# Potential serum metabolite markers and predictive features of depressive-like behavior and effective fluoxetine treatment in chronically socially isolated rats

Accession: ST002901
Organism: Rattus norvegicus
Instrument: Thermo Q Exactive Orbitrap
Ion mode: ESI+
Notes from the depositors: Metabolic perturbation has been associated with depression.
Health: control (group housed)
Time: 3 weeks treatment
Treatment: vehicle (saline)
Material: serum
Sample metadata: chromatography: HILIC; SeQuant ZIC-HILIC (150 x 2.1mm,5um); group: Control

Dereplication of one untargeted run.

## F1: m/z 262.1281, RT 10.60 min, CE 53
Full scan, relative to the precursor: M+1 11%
Dominant, 30-100%: [85.0287 [C4H5O2+ (loss of C7H15NO4)]	262.1291 [C11H20NO6+ (precursor)]]
Intermediate, 10-30%: [55.0547 [C4H7+]	72.0811 [C4H10N+ (loss of C7H10O6)]	84.0811 [C5H10N+ (loss of C6H10O6)]	90.0229	93.8583	216.1241 [C10H18NO4+ (loss of CH2O2)]	246.1355]
Annotation: Likely formula C11H19NO6 ([M+H]+, ion C11H20NO6+). Estimated probability 0.91.

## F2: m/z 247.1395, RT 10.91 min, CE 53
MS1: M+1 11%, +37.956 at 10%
Dominant, 30-100%: [70.0655 [C4H8N+ (loss of C5H11N3O4)]	247.1405 [C9H19N4O4+ (precursor)]]
Intermediate, 10-30%: [116.0709 [C5H10NO2+ (loss of C4H9N3O2)]]
Minor, 0-10%: [55.0547	60.0561	71.0495 [C4H7O+ (loss of C5H12N4O3)]	72.0811 [C4H10N+ (loss of C5H9N3O4)]	74.0239 [C2H4NO2+ (loss of C7H15N3O2)]	90.0551	95.0606	112.0873	115.0870 [C5H11N2O+ (loss of C4H8N2O3)]	130.0981 [C5H12N3O+ (loss of C4H7NO3)]	142.0867	144.1025	158.0930	175.1198 [C6H15N4O2+ (loss of C3H4O2)]	188.0926 [C8H14NO4+ (loss of CH5N3)]]
Annotation: Likely formula C9H18N4O4 ([M+H]+, ion C9H19N4O4+). Class: Carboxylic acids and derivatives. Estimated probability 0.90.
Structure candidates for C9H18N4O4 [M+H]+, most likely first: 0.19 CC(O)C(=O)NC(CCCNC(=N)N)C(=O)O (in silico); 0.04 Octopine, CC(NC(CCCNC(=N)N)C(=O)O)C(=O)O; 0.77 other

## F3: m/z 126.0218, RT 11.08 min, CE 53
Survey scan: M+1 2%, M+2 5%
Dominant, 30-100%: [108.0117 [C2H6NO2S+ (loss of H2O)]	126.0225 [C2H8NO3S+ (precursor)]]
Minor, 0-10%: [55.9628	91.9351	91.9512	108.9956 [C2H5O3S+ (loss of NH3)]]
Annotation: Composition C2H8NO3S+; not identified further. Possibly formed in the source. Estimated probability 1.00.

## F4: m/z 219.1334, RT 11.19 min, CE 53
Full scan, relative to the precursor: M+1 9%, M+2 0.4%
Dominant, 30-100%: [84.0811 [C5H10N+ (loss of C4H9NO4)]]
Intermediate, 10-30%: [56.0500 [C3H6N+ (loss of C6H13NO4)]	129.1026 [C6H13N2O+ (loss of C3H6O3)]	219.1346 [C9H19N2O4+ (precursor)]]
Minor, 0-10%: [67.0546 [C5H7+ (loss of C4H12N2O4)]	130.0867 [C6H12NO2+ (loss of C3H7NO2)]	147.1132]
Annotation: Likely formula C9H18N2O4 ([M+H]+, ion C9H19N2O4+). Class: Carboxylic acids and derivatives. Estimated probability 0.99.

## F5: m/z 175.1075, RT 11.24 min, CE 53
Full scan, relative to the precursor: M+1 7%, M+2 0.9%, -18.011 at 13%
Dominant, 30-100%: [56.0500 [C3H6N+ (loss of C4H9NO3)]	70.0655 [C4H8N+ (loss of C3H7NO3)]	84.0811 [C5H10N+ (loss of C2H5NO3)]	112.0761 [C6H10NO+ (loss of CH5NO2)]]
Minor, 0-10%: [55.0548 [C4H7+ (loss of C3H8N2O3)]	67.0547 [C5H7+ (loss of C2H8N2O3)]	129.1030	175.1084 [C7H15N2O3+ (precursor)]]
Annotation: Composition C7H15N2O3+; not identified further. Class: Carboxylic acids and derivatives. Estimated probability 0.99.
Structure candidates for C7H14N2O3 [M+H]+, most likely first: 0.27 N-epsilon-Formyl-L-lysine, NC(CCCCNC=O)C(=O)O; 0.73 other

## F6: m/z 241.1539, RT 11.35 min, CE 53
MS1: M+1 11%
Dominant, 30-100%: [58.0656 [C3H8N+ (loss of C9H13NO3)]	241.1553 [C12H21N2O3+ (precursor)]]
Intermediate, 10-30%: [70.0654 [C4H8N+ (loss of C8H13NO3)]	84.0810 [C5H10N+ (loss of C7H11NO3)]]
Minor, 0-10%: [72.0810	98.0969	127.0127	128.0161	128.1072 [C7H14NO+ (loss of C5H7NO2)]	144.1024	196.0975 [C10H14NO3+ (loss of C2H7N)]]
Annotation: Composition C12H21N2O3+; not identified further. Class: Carboxylic acids and derivatives. Estimated probability 1.00.
Structure candidates, most likely first: 0.30 N,N-dimethyl-prolyl-proline, C[N+]1(C)CCCC1C(=O)N1CCCC1C(=O)O as [M]+; 0.03 CN(C)CCC=CC(=O)N1CCCC1C(=O)O as [M+H]+ (in silico); 0.67 other

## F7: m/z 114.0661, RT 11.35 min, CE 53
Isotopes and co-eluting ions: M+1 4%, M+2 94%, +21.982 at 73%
Dominant, 30-100%: [114.0666 [C4H8N3O+ (precursor)]]
Minor, 0-10%: [51.0733	68.0497	72.0447 [C3H6NO+ (loss of CH2N2)]	74.0600 [C3H8NO+ (loss of CN2)]	86.0714 [C3H8N3+ (loss of CO)]	104.0820]
Annotation: Composition C4H8N3O+; not identified further. Estimated probability 1.00.
Structure candidates, most likely first: 0.14 Creatinine, Cn1cc(O)nc1N as [M+H]+; 0.12 Creatine, CN(CC(=O)O)C(=N)N as [M+H-H2O]+; 0.74 other

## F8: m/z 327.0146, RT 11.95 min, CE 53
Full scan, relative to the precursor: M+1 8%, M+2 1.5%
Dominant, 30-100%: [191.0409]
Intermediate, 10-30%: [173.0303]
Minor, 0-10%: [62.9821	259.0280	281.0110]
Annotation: No annotation.

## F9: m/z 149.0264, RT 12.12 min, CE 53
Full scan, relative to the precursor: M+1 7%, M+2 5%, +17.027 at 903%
Dominant, 30-100%: [57.0340 [C3H5O+ (loss of C2H4O2S)]	61.0110 [C2H5S+ (loss of C3H4O3)]	62.9903 [CH3OS+ (loss of C4H6O2)]	65.0059 [CH5OS+ (loss of C4H4O2)]	149.0273 [C5H9O3S+ (precursor)]]
Intermediate, 10-30%: [84.0447	91.9539	110.9744	121.0318 [C4H9O2S+ (loss of CO)]	128.8508]
Minor, 0-10%: [91.9479]
Annotation: Composition C5H9O3S+; not identified further. Estimated probability 0.95.

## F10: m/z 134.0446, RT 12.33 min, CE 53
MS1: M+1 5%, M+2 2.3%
Dominant, 30-100%: [74.0239 [C2H4NO2+ (loss of C2H4O2)]	88.0396 [C3H6NO2+ (loss of CH2O2)]]
Minor, 0-10%: [59.9073	79.9333	105.0005	116.0348 [C4H6NO3+ (loss of H2O)]]
Annotation: Aspartic acid, NC(CC(=O)O)C(=O)O; C4H7NO4, [M+H]+. No standard was run. Class: Carboxylic acids and derivatives. Estimated probability 0.97.
Structure candidates for C4H7NO4 [M+H]+, most likely first: 0.97 Aspartic acid, NC(CC(=O)O)C(=O)O; 0.03 other

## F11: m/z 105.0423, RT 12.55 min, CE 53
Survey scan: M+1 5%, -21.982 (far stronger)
Dominant, 30-100%: [61.0846	64.0162 [C2H3NNa+ (loss of C2H3N)]	95.0494]
Annotation: Composition C4H6N2Na+; not identified further. Another ion of the same compound would help confirm this. Estimated probability 0.94.

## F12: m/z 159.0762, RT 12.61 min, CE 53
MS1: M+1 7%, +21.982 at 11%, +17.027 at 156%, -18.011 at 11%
Dominant, 30-100%: [70.0655 [C4H8N+ (loss of C2H3NO3)]	72.0811 [C4H10N+ (loss of C2HNO3)]]
Intermediate, 10-30%: [55.0548 [C4H7+ (loss of C2H4N2O3)]	91.9526	113.0712 [C5H9N2O+ (loss of CH2O2)]]
Minor, 0-10%: [72.0448 [C3H6NO+ (loss of C3H5NO2)]]
Annotation: Composition C6H11N2O3+; not identified further. Estimated probability 0.99.

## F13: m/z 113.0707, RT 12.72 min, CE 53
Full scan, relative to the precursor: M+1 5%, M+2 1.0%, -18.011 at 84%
Dominant, 30-100%: [70.0655 [C4H8N+ (loss of HNCO)]]
Intermediate, 10-30%: [113.0713 [C5H9N2O+ (precursor)]]
Minor, 0-10%: [56.0500	68.0498 [C4H6N+ (loss of CH3NO)]	84.0811	86.0604 [C4H8NO+ (loss of HCN)]]
Annotation: Composition C5H9N2O+; not identified further. Estimated probability 1.00.

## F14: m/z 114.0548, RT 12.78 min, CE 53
Dominant, 30-100%: [70.0654 [C4H8N+ (loss of CO2)]	71.0687]
Intermediate, 10-30%: [68.0499 [C4H6N+ (loss of CH2O2)]	114.0555 [C5H8NO2+ (precursor)]]
Minor, 0-10%: [86.0716]
Annotation: Likely formula C5H7NO2 ([M+H]+, ion C5H8NO2+). Estimated probability 0.96.
Structure candidates for C5H7NO2 [M+H]+, most likely first: 0.24 3,4-Dihydro-2H-pyrrole-5-carboxylic acid, O=C(O)C1=NCCC1; 0.05 6-oxa-1-azabicyclo[3.2.0]heptan-7-one, O=C1OC2CCCN12; 0.71 other

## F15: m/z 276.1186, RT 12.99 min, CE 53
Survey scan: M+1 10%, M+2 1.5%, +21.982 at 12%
Dominant, 30-100%: [84.0447 [C4H6NO+ (loss of C6H12N2O5)]]
Intermediate, 10-30%: [56.0500	130.0503 [C5H8NO3+ (loss of C5H10N2O3)]	147.0766 [C5H11N2O3+ (loss of C5H7NO3)]]
Minor, 0-10%: [85.0287	94.0656	101.0714 [C4H9N2O+ (loss of C6H9NO5)]	168.0658 [C8H10NO3+ (loss of C2H8N2O3)]	276.1186 [C10H18N3O6+ (precursor)]]
Annotation: Tentative: gamma-Glutamylglutamine (C10H17N3O6, [M+H]+), NC(=O)CCC(NC(=O)CCC(N)C(=O)O)C(=O)O, or a close isomer. Belongs to Organic acids and derivatives / Carboxylic acids and derivatives.

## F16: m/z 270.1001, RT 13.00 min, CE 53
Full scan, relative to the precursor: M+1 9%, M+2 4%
Dominant, 30-100%: [56.0500 [C3H6N+]	88.0219 [C3H6NS+ (loss of C6H14O6)]]
Intermediate, 10-30%: [134.0275 [C4H8NO2S+ (loss of C5H12O4)]	270.1009 [C9H20NO6S+ (precursor)]]
Minor, 0-10%: [61.0112 [C2H5S+]	218.0920	228.7706	236.7844]
Annotation: Likely formula C9H19NO6S ([M+H]+, ion C9H20NO6S+). Estimated probability 0.84.
Structure candidates for C9H19NO6S [M+H]+, most likely first: 0.18 NC(CCSCC(O)C(O)C(O)CO)C(=O)O (in silico); 0.82 other

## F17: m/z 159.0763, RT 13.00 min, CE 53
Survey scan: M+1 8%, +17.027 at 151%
Dominant, 30-100%: [70.0655 [C4H8N+ (loss of C2H3NO3)]	72.0810 [C4H10N+ (loss of C2HNO3)]]
Intermediate, 10-30%: [55.0547 [C4H7+ (loss of C2H4N2O3)]	113.0713 [C5H9N2O+ (loss of CH2O2)]]
Minor, 0-10%: [51.0569	114.0556 [C5H8NO2+ (loss of CH3NO)]]
Annotation: Composition C6H11N2O3+; not identified further. Estimated probability 0.99.

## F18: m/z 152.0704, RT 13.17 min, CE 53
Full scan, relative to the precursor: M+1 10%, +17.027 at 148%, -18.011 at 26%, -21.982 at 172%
Dominant, 30-100%: [80.0497 [C5H6N+ (loss of C3H4O2)]	95.0493 [C6H7O+ (loss of C2H3NO)]	134.0607 [C8H8NO+ (loss of H2O)]	152.0713 [C8H10NO2+ (precursor)]]
Intermediate, 10-30%: [80.0758	83.0273	83.9100	91.9517	96.0448 [C5H6NO+ (loss of C3H4O)]]
Annotation: Composition C8H10NO2+; not identified further. Estimated probability 0.99.
Structure candidates, most likely first: 0.09 4-Aminophenylacetic acid, Nc1ccc(CC(=O)O)cc1 as [M+H]+; 0.04 pyridoxine, Cc1ncc(CO)c(CO)c1O as [M+H-H2O]+; 0.87 other

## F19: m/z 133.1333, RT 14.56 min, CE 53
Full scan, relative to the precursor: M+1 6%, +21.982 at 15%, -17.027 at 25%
Dominant, 30-100%: [72.0811 [C4H10N+ (loss of C2H7NO)]]
Intermediate, 10-30%: [70.0655 [C4H8N+ (loss of C2H9NO)]]
Minor, 0-10%: [129.8783	130.9237]
Annotation: Composition C6H17N2O+; not identified further. Class: Organonitrogen compounds. Estimated probability 0.97.
Structure candidates for C6H16N2O [M+H]+, most likely first: 0.10 CCNCC[N+](C)(C)[O-] (in silico); 0.08 2-[2-(dimethylamino)ethoxy]ethanamine, CN(C)CCOCCN; 0.82 other

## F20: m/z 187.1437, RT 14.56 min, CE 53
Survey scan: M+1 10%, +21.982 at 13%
Dominant, 30-100%: [58.0657 [C3H8N+ (loss of C6H11NO2)]	84.0810 [C5H10N+ (loss of C4H9NO2)]	141.1024 [C7H13N2O+ (loss of C2H6O)]]
Intermediate, 10-30%: [56.0500 [C3H6N+ (loss of C6H13NO2)]	130.0865 [C6H12NO2+ (loss of C3H7N)]	187.1448 [C9H19N2O2+ (precursor)]]
Annotation: Likely formula C9H18N2O2 ([M+H]+, ion C9H19N2O2+). Estimated probability 0.89.
Structure candidates for C9H18N2O2 [M+H]+, most likely first: 0.35 3-aminopropyl piperidine-2-carboxylate, NCCCOC(=O)C1CCCCN1; 0.65 other
